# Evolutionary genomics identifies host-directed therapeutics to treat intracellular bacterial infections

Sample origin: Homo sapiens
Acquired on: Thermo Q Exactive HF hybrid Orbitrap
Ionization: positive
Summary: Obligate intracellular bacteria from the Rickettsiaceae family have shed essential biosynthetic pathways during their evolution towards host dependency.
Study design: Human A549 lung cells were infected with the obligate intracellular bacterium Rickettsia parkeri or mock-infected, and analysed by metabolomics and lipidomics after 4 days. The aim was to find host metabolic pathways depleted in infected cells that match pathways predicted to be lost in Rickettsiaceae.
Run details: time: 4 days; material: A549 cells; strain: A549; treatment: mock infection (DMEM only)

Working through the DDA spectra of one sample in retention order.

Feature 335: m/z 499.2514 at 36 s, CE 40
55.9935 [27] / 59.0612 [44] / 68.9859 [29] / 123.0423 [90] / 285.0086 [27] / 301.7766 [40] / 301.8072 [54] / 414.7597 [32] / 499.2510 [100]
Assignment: No confident match or formula.

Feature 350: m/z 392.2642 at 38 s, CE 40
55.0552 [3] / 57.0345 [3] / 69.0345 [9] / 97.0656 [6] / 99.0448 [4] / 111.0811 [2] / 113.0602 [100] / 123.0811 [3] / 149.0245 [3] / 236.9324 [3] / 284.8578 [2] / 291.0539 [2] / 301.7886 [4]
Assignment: Composition C19H38NO7+; not identified further.
Assigned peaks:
  69.0345 = C4H5O+
  97.0656 = C6H9O+
  99.0448 = C5H7O2+
  113.0602 = C6H9O2+

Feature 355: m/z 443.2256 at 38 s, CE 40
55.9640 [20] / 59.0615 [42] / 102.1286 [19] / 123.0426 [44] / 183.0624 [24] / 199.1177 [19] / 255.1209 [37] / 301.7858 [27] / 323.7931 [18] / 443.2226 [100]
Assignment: Unassigned.
